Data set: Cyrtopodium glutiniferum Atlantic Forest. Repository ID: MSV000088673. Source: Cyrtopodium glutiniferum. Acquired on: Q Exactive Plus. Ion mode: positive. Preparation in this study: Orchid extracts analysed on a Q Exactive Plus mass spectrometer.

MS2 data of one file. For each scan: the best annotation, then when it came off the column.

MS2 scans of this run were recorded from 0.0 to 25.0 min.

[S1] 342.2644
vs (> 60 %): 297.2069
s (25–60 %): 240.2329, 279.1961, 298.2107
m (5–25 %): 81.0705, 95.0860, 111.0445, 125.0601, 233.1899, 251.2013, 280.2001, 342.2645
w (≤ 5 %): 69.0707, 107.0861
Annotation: Composition C19H36NO4+; not identified further. (p = 1.00). RT 21.6 min.
Peak formulas, by exact mass: 81.0705 C6H9+ | 95.0860 C7H11+ | 111.0445 C6H7O2+ | 125.0601 C7H9O2+ | 240.2329 C15H30NO+ | 251.2013 C16H27O2+ (C3H9NO2 lost) | 279.1961 C17H27O3+ (C2H9NO lost) | 297.2069 C17H29O4+ (C2H7N lost) | 342.2645 C19H36NO4+ (precursor)

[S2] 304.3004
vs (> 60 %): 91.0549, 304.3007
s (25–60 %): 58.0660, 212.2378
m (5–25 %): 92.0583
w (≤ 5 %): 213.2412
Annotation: [M]+ of C21H38N: Benzododecinium, CCCCCCCCCCCC[N+](C)(C)Cc1ccccc1, or an isomer much like it. (p = 0.97). RT 22.4 min.
Candidates for C21H38N [M]+, with the chance of each: Benzododecinium, CCCCCCCCCCCC[N+](C)(C)Cc1ccccc1 0.97 | not listed 0.03
Peak formulas, by exact mass: 58.0660 C3H8N+ | 91.0549 C7H7+ | 212.2378 C14H30N+ (C7H8 lost) | 304.3007 C21H38N+ (precursor)

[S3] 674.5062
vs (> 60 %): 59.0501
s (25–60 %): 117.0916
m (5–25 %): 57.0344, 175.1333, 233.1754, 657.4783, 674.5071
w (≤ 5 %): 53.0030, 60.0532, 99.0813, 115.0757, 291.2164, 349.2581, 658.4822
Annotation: [M+NH4]+ of C33H68O12: PPG (11), CC(O)COC(C)COC(C)COC(C)COC(C)COC(C)COC(C)COC(C)COC(C)COC(C)COC(C)CO. (p = 0.94). RT 21.6 min.
Candidates for C33H68O12 [M+NH4]+, with the chance of each: PPG (11), CC(O)COC(C)COC(C)COC(C)COC(C)COC(C)COC(C)COC(C)COC(C)COC(C)COC(C)CO 0.94 | not listed 0.06
Peak formulas, by exact mass: 57.0344 C3H5O+ | 59.0501 C3H7O+ | 115.0757 C6H11O2+ | 117.0916 C6H13O2+ | 175.1333 C9H19O3+ | 233.1754 C12H25O4+ | 674.5071 C33H72NO12+ (precursor)

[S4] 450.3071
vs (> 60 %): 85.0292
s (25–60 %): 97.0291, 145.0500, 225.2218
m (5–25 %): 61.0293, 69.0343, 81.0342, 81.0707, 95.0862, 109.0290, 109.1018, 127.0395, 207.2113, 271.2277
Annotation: Likely formula C22H40O8 ([M+NH4]+, ion C22H44NO8+). (p = 0.95). RT 21.9 min.
Peak formulas, by exact mass: 61.0293 C2H5O2+ | 69.0343 C4H5O+ | 81.0342 C5H5O+ | 81.0707 C6H9+ | 85.0292 C4H5O2+ | 95.0862 C7H11+ | 97.0291 C5H5O2+ | 109.0290 C6H5O2+ | 109.1018 C8H13+ | 127.0395 C6H7O3+ | 145.0500 C6H9O4+ | 207.2113 C15H27+ | 225.2218 C15H29O+ | 271.2277 C16H31O3+

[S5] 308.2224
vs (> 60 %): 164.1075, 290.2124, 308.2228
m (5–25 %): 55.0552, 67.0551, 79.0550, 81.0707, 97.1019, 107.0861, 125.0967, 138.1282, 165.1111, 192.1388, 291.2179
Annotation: Likely formula C18H29NO3 ([M+H]+, ion C18H30NO3+). (p = 0.98). RT 22.5 min.
Candidates for C18H29NO3 [M+H]+, with the chance of each: CCCCCc1ccc(C(=O)CCCCCCCC(=O)O)[nH]1 (in silico) 0.19 | not listed 0.81
Peak formulas, by exact mass: 55.0552 C4H7+ | 67.0551 C5H7+ | 79.0550 C6H7+ | 81.0707 C6H9+ | 97.1019 C7H13+ | 107.0861 C8H11+ | 125.0967 C8H13O+ | 138.1282 C9H16N+ | 164.1075 C10H14NO+ | 192.1388 C12H18NO+ | 290.2124 C18H28NO2+ (H2O lost) | 308.2228 C18H30NO3+ (precursor)

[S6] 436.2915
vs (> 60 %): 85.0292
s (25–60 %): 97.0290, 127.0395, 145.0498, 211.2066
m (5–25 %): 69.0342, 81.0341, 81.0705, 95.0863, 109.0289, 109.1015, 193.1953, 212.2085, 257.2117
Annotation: Likely formula C21H38O8 ([M+NH4]+, ion C21H42NO8+). (p = 0.94). RT 21.2 min.
Peak formulas, by exact mass: 69.0342 C4H5O+ | 81.0341 C5H5O+ | 81.0705 C6H9+ | 85.0292 C4H5O2+ | 95.0863 C7H11+ | 97.0290 C5H5O2+ | 109.0289 C6H5O2+ | 109.1015 C8H13+ | 127.0395 C6H7O3+ | 145.0498 C6H9O4+ | 193.1953 C14H25+ | 211.2066 C14H27O+ | 257.2117 C15H29O3+

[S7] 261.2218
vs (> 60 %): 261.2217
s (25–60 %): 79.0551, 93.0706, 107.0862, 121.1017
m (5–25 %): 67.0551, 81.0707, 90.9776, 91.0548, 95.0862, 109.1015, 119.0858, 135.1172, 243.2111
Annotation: Composition C18H29O+; not identified further. (p = 1.00). RT 21.7 min.
Peak formulas, by exact mass: 67.0551 C5H7+ | 79.0551 C6H7+ | 81.0707 C6H9+ | 91.0548 C7H7+ | 93.0706 C7H9+ | 95.0862 C7H11+ | 107.0862 C8H11+ | 109.1015 C8H13+ | 119.0858 C9H11+ | 121.1017 C9H13+ | 135.1172 C10H15+ | 243.2111 C18H27+ (H2O lost) | 261.2217 C18H29O+ (precursor)

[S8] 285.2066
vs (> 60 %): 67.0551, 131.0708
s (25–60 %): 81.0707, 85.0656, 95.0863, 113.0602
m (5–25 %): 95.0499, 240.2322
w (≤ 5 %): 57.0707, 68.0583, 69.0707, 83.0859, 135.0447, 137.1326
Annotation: Composition C16H29O4+; not identified further. (p = 1.00). RT 22.1 min.
Peak formulas, by exact mass: 67.0551 C5H7+ | 69.0707 C5H9+ | 81.0707 C6H9+ | 85.0656 C5H9O+ | 95.0499 C6H7O+ | 95.0863 C7H11+ | 113.0602 C6H9O2+ | 131.0708 C6H11O3+ | 135.0447 C8H7O2+

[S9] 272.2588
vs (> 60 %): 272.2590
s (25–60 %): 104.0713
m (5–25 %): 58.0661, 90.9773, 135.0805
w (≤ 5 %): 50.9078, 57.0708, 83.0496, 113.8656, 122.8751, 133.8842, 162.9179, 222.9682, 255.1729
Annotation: Likely formula C16H33NO2 ([M+H]+, ion C16H34NO2+). (p = 0.92). RT 20.7 min.
Candidates, with the chance of each: 2-(Dodecyldimethylammonio)acetate, CCCCCCCCCCCC[N+](C)(C)CC(=O)[O-] as [M+H]+ 0.38 | dodecyl 2-(dimethylamino)acetate, CCCCCCCCCCCCOC(=O)CN(C)C as [M+H]+ 0.08 | Dodecyl methacrylate, C=C(C)C(=O)OCCCCCCCCCCCC as [M+NH4]+ 0.04 | not listed 0.50
Peak formulas, by exact mass: 57.0708 C4H9+ | 58.0661 C3H8N+ | 83.0496 C5H7O+ | 104.0713 C4H10NO2+ | 272.2590 C16H34NO2+ (precursor)

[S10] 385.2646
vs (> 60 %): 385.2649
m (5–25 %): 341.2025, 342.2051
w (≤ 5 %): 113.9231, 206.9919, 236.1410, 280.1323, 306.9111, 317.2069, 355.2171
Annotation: [M]+ of C27H33N2: Brilliant Green Cation, CCN(CC)c1ccc(C(=C2C=CC(=[N+](CC)CC)C=C2)c2ccccc2)cc1. (p = 0.93). RT 22.4 min.
Candidates for C27H33N2 [M]+, with the chance of each: Brilliant Green Cation, CCN(CC)c1ccc(C(=C2C=CC(=[N+](CC)CC)C=C2)c2ccccc2)cc1 0.93 | not listed 0.07
Peak formulas, by exact mass: 341.2025 C24H25N2+ (C3H8 lost) | 385.2649 C27H33N2+ (precursor)

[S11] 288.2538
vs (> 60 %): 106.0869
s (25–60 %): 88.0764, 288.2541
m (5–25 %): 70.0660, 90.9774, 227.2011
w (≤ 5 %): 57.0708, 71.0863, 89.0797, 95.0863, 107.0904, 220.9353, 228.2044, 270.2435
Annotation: C16H33NO3, seen as [M+H]+. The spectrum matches Lauryl diethanolamide, CCCCCCCCCCCC(=O)N(CCO)CCO (MSI level 2). Chain, branch and double-bond positions are not determined. RT 21.4 min.
Peak formulas, by exact mass: 57.0708 C4H9+ | 70.0660 C4H8N+ | 71.0863 C5H11+ | 88.0764 C4H10NO+ | 95.0863 C7H11+ | 106.0869 C4H12NO2+ | 227.2011 C14H27O2+ (C2H7NO lost) | 270.2435 C16H32NO2+ (H2O lost) | 288.2541 C16H34NO3+ (precursor)

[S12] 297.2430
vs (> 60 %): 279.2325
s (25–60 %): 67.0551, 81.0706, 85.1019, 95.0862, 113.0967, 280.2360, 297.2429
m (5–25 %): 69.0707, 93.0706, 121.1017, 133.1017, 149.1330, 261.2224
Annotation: Composition C18H33O3+; not identified further. (p = 1.00). RT 21.8 min.
Peak formulas, by exact mass: 67.0551 C5H7+ | 69.0707 C5H9+ | 81.0706 C6H9+ | 85.1019 C6H13+ | 93.0706 C7H9+ | 95.0862 C7H11+ | 113.0967 C7H13O+ | 121.1017 C9H13+ | 133.1017 C10H13+ | 149.1330 C11H17+ | 261.2224 C18H29O+ (2 H2O lost) | 279.2325 C18H31O2+ (H2O lost) | 297.2429 C18H33O3+ (precursor)

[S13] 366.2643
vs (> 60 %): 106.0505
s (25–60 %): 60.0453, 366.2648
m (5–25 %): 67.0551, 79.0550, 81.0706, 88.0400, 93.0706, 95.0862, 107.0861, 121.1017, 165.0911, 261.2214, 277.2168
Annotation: Likely formula C21H35NO4 ([M+H]+, ion C21H36NO4+). (p = 0.96). RT 21.4 min.
Peak formulas, by exact mass: 60.0453 C2H6NO+ | 67.0551 C5H7+ | 79.0550 C6H7+ | 81.0706 C6H9+ | 88.0400 C3H6NO2+ | 93.0706 C7H9+ | 95.0862 C7H11+ | 106.0505 C3H8NO3+ | 107.0861 C8H11+ | 121.1017 C9H13+ | 165.0911 C10H13O2+ | 277.2168 C18H29O2+ (C3H7NO2 lost) | 366.2648 C21H36NO4+ (precursor)

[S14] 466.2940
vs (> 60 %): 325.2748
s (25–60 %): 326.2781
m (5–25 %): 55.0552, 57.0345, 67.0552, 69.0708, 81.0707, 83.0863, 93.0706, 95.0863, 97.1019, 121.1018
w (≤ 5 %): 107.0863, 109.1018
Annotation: lysophosphatidylethanolamine; LPE 17:1; C22H44NO7P; [M+H]+. RT 22.3 min.
Peak formulas, by exact mass: 55.0552 C4H7+ | 57.0345 C3H5O+ | 67.0552 C5H7+ | 69.0708 C5H9+ | 81.0707 C6H9+ | 83.0863 C6H11+ | 93.0706 C7H9+ | 95.0863 C7H11+ | 97.1019 C7H13+ | 107.0863 C8H11+ | 109.1018 C8H13+ | 121.1018 C9H13+ | 325.2748 C20H37O3+

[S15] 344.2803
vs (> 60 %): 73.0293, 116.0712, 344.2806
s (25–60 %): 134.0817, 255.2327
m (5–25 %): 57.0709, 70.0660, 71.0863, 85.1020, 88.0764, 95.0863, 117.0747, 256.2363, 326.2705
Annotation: Composition C19H38NO4+; not identified further. Class: Fatty Acyls. (p = 1.00). RT 22.4 min.
Peak formulas, by exact mass: 57.0709 C4H9+ | 70.0660 C4H8N+ | 71.0863 C5H11+ | 73.0293 C3H5O2+ | 85.1020 C6H13+ | 88.0764 C4H10NO+ | 95.0863 C7H11+ | 116.0712 C5H10NO2+ | 134.0817 C5H12NO3+ | 255.2327 C16H31O2+ (C3H7NO2 lost) | 326.2705 C19H36NO3+ (H2O lost) | 344.2806 C19H38NO4+ (precursor)

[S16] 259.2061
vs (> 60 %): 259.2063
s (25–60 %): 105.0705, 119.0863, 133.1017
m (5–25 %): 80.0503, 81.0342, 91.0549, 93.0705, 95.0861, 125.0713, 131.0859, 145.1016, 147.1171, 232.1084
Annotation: Composition C18H27O+; not identified further. (p = 1.00). RT 20.9 min.
Peak formulas, by exact mass: 81.0342 C5H5O+ | 91.0549 C7H7+ | 93.0705 C7H9+ | 95.0861 C7H11+ | 105.0705 C8H9+ | 119.0863 C9H11+ | 131.0859 C10H11+ | 133.1017 C10H13+ | 145.1016 C11H13+ | 147.1171 C11H15+ | 259.2063 C18H27O+ (precursor)

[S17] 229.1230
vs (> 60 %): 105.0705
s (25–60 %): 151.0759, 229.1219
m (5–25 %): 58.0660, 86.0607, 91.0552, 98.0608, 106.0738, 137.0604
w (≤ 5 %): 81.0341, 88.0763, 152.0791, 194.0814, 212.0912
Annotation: Likely formula C15H16O2 ([M+H]+, ion C15H17O2+). (p = 0.99). RT 21.2 min.
Candidates for C15H16O2 [M+H]+, with the chance of each: COc1cc(O)cc(CCc2ccccc2)c1 0.29 | not listed 0.71
Peak formulas, by exact mass: 91.0552 C7H7+ | 105.0705 C8H9+ | 137.0604 C8H9O2+ (C7H8 lost) | 151.0759 C9H11O2+ (C6H6 lost) | 229.1219 C15H17O2+ (precursor)

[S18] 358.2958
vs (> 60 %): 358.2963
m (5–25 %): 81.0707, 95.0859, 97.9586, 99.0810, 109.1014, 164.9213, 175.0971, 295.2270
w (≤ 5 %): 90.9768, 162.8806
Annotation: Composition C20H40NO4+; not identified further. (p = 0.90). RT 21.8 min.
Peak formulas, by exact mass: 81.0707 C6H9+ | 95.0859 C7H11+ | 99.0810 C6H11O+ | 109.1014 C8H13+ | 175.0971 C8H15O4+ | 358.2963 C20H40NO4+ (precursor)

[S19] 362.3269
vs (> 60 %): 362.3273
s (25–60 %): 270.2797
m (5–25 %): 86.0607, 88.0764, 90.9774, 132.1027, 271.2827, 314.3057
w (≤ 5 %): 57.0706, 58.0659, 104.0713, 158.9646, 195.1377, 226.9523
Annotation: Composition C20H44NO4+; not identified further. (p = 0.97). RT 21.8 min.
Candidates for C20H43NO4 [M+H]+, with the chance of each: 3-[2,3-dihydroxypropyl(tetradecyl)amino]propane-1,2-diol, CCCCCCCCCCCCCCN(CC(O)CO)CC(O)CO 0.23 | not listed 0.77
Peak formulas, by exact mass: 57.0706 C4H9+ | 58.0659 C3H8N+ | 86.0607 C4H8NO+ | 88.0764 C4H10NO+ | 104.0713 C4H10NO2+ | 132.1027 C6H14NO2+ | 270.2797 C17H36NO+ (C3H8O3 lost) | 362.3273 C20H44NO4+ (precursor)

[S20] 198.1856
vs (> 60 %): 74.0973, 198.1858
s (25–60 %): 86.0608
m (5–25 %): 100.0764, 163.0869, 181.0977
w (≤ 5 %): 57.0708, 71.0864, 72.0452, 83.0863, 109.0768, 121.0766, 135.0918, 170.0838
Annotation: Composition C12H24NO+; not identified further. (p = 0.94). RT 21.3 min.
Peak formulas, by exact mass: 72.0452 C3H6NO+ | 74.0973 C4H12N+ | 83.0863 C6H11+ | 86.0608 C4H8NO+ | 100.0764 C5H10NO+ (C7H14 lost) | 198.1858 C12H24NO+ (precursor)

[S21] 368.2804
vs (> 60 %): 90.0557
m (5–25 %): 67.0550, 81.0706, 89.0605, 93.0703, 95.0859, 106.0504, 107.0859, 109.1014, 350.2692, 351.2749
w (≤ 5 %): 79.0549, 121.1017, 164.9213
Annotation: Composition C21H38NO4+; not identified further. Class: Carboxylic acids and derivatives. (p = 1.00). RT 21.4 min.
Peak formulas, by exact mass: 67.0550 C5H7+ | 79.0549 C6H7+ | 81.0706 C6H9+ | 90.0557 C3H8NO2+ | 93.0703 C7H9+ | 95.0859 C7H11+ | 106.0504 C3H8NO3+ | 107.0859 C8H11+ | 109.1014 C8H13+

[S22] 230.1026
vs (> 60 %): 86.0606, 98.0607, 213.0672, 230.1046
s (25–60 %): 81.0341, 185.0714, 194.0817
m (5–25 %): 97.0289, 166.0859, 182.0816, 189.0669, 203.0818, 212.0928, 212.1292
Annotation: Composition C10H16NO5+; not identified further. (p = 0.99). RT 20.7 min.
Peak formulas, by exact mass: 81.0341 C5H5O+ | 86.0606 C4H8NO+ | 97.0289 C5H5O2+ | 98.0607 C5H8NO+ | 182.0816 C9H12NO3+ (CH4O2 lost) | 194.0817 C10H12NO3+ (2 H2O lost) | 212.0928 C10H14NO4+ (H2O lost) | 230.1046 C10H16NO5+ (precursor)

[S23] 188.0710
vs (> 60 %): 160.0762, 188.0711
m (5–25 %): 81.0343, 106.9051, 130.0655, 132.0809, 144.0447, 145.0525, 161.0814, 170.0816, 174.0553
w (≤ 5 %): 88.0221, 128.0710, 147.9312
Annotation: Composition C11H10NO2+; not identified further. (p = 0.99). RT 21.3 min.
Peak formulas, by exact mass: 81.0343 C5H5O+ | 130.0655 C9H8N+ (C2H2O2 lost) | 132.0809 C9H10N+ (C2O2 lost) | 144.0447 C9H6NO+ (C2H4O lost) | 145.0525 C9H7NO+• | 160.0762 C10H10NO+ (CO lost) | 174.0553 C10H8NO2+ (CH2 lost) | 188.0711 C11H10NO2+ (precursor)

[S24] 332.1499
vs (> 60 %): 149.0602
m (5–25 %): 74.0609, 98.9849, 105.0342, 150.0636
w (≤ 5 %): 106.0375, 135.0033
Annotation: [M+NH4]+ of C18H18O5: Diethylene glycol dibenzoate, O=C(OCCOCCOC(=O)c1ccccc1)c1ccccc1. Class: Benzene and substituted derivatives. (p = 0.97). RT 22.0 min.
Candidates for C18H18O5 [M+NH4]+, with the chance of each: Diethylene glycol dibenzoate, O=C(OCCOCCOC(=O)c1ccccc1)c1ccccc1 0.97 | not listed 0.03
Peak formulas, by exact mass: 105.0342 C7H5O+ benzoyl | 149.0602 C9H9O2+ (piece *CCOC(=O)c1ccccc1)

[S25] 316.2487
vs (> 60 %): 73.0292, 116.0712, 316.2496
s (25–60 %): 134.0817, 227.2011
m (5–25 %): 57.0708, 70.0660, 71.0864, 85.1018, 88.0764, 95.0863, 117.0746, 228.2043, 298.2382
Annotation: Level 3: related to the [M+H]+ ion of Lauryl diethanolamide, CCCCCCCCCCCC(=O)N(CCO)CCO, with +CO (+27.9949 Da). 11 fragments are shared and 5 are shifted. So [M+H]+ of C17H33NO4. Treat the relationship as a lead only. RT 21.2 min.
Peak formulas, by exact mass: 57.0708 C4H9+ | 70.0660 C4H8N+ | 71.0864 C5H11+ | 73.0292 C3H5O2+ | 85.1018 C6H13+ | 88.0764 C4H10NO+ | 95.0863 C7H11+ | 116.0712 C5H10NO2+ | 134.0817 C5H12NO3+ | 227.2011 C14H27O2+ (C3H7NO2 lost) | 316.2496 C17H34NO4+ (precursor)

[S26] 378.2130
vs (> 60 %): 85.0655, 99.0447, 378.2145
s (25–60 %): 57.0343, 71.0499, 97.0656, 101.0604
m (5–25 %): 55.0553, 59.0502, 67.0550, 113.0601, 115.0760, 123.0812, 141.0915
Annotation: Composition C17H32NO8+; not identified further. (p = 0.91). RT 21.4 min.
Candidates for C17H28O8 [M+NH4]+, with the chance of each: C(OCC(COCC1CO1)(COCC1CO1)COCC1CO1)C1CO1 0.23 | not listed 0.77
Peak formulas, by exact mass: 55.0553 C4H7+ | 57.0343 C3H5O+ | 59.0502 C3H7O+ | 67.0550 C5H7+ | 71.0499 C4H7O+ | 85.0655 C5H9O+ | 97.0656 C6H9O+ | 99.0447 C5H7O2+ | 101.0604 C5H9O2+ | 113.0601 C6H9O2+ | 115.0760 C6H11O2+ | 123.0812 C8H11O+ | 141.0915 C8H13O2+ | 378.2145 C17H32NO8+ (precursor)

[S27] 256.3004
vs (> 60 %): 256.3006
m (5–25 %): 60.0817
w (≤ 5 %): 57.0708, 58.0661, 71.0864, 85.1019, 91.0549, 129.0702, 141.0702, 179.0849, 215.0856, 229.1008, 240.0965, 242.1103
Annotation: [M]+ of C17H38N: Trimethyltetradecylammonium, CCCCCCCCCCCCCC[N+](C)(C)C, or an isomer much like it. Class: Organonitrogen compounds. (p = 0.91). RT 22.4 min.
Candidates for C17H38N [M]+, with the chance of each: Trimethyltetradecylammonium, CCCCCCCCCCCCCC[N+](C)(C)C 0.91 | not listed 0.09
Peak formulas, by exact mass: 57.0708 C4H9+ | 58.0661 C3H8N+ | 60.0817 C3H10N+ | 71.0864 C5H11+ | 85.1019 C6H13+ | 256.3006 C17H38N+ (precursor)

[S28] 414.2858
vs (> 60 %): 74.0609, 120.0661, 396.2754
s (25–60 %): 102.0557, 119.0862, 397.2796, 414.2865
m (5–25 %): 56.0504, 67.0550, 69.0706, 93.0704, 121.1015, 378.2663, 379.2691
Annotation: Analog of FA 16:1 amide of homoserine; mass difference +58.0055, +C2H2O2. 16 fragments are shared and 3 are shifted. Ion C22H40NO6+, neutral C22H39NO6. The formula is firmer than the structure. RT 21.2 min.
Peak formulas, by exact mass: 56.0504 C3H6N+ | 67.0550 C5H7+ | 69.0706 C5H9+ | 74.0609 C3H8NO+ | 93.0704 C7H9+ | 102.0557 C4H8NO2+ | 120.0661 C4H10NO3+ | 121.1015 C9H13+ | 378.2663 C22H36NO4+ (2 H2O lost) | 396.2754 C22H38NO5+ (H2O lost) | 414.2865 C22H40NO6+ (precursor)

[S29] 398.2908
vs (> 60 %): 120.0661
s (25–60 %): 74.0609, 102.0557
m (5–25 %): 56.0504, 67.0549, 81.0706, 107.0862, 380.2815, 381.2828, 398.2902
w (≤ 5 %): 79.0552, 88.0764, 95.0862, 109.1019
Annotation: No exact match. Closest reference: FA 18:1 amide of homoserine ([M+H]+ 384.3108), shifted by +13.9793 (+O -H2). (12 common, 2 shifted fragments) Likely C22H39NO5, observed as [M+H]+. Suggests CH2 oxidized to a carbonyl. Treat the relationship as a lead only. RT 20.8 min.
Peak formulas, by exact mass: 56.0504 C3H6N+ | 67.0549 C5H7+ | 74.0609 C3H8NO+ | 79.0552 C6H7+ | 81.0706 C6H9+ | 95.0862 C7H11+ | 102.0557 C4H8NO2+ | 107.0862 C8H11+ | 109.1019 C8H13+ | 120.0661 C4H10NO3+ | 380.2815 C22H38NO4+ (H2O lost) | 398.2902 C22H40NO5+ (precursor)

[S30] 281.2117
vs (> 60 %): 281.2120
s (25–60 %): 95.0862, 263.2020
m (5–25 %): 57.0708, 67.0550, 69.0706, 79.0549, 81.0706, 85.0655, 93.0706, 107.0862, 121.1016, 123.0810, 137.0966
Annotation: Level 3: related to FA 18:3;O, with -CH2 (-14.0157 Da). (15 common, 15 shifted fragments) Ion C17H29O3+, neutral C17H28O3. The formula is firmer than the structure. RT 21.6 min.
Peak formulas, by exact mass: 57.0708 C4H9+ | 67.0550 C5H7+ | 69.0706 C5H9+ | 79.0549 C6H7+ | 81.0706 C6H9+ | 85.0655 C5H9O+ | 93.0706 C7H9+ | 95.0862 C7H11+ | 107.0862 C8H11+ | 121.1016 C9H13+ | 123.0810 C8H11O+ | 137.0966 C9H13O+ | 263.2020 C17H27O2+ (H2O lost) | 281.2120 C17H29O3+ (precursor)

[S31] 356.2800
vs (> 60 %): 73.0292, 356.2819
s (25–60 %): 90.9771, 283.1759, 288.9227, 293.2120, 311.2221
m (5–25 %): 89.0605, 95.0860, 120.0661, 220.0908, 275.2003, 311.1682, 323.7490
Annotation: Composition C20H38NO4+; not identified further. (p = 0.91). RT 21.1 min.
Peak formulas, by exact mass: 73.0292 C3H5O2+ | 95.0860 C7H11+ | 120.0661 C4H10NO3+ | 293.2120 C18H29O3+ (C2H9NO lost) | 356.2819 C20H38NO4+ (precursor)

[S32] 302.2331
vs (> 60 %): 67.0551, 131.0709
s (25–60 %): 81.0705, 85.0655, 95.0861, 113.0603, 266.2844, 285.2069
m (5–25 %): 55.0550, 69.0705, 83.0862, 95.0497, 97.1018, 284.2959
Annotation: Ion formula probably C16H32NO4+. Another ion of the same compound would help confirm this. (p = 0.60). RT 22.1 min.
Peak formulas, by exact mass: 55.0550 C4H7+ | 67.0551 C5H7+ | 69.0705 C5H9+ | 81.0705 C6H9+ | 83.0862 C6H11+ | 85.0655 C5H9O+ | 95.0497 C6H7O+ | 95.0861 C7H11+ | 97.1018 C7H13+ | 113.0603 C6H9O2+ | 131.0709 C6H11O3+ | 285.2069 C16H29O4+ (NH3 lost)
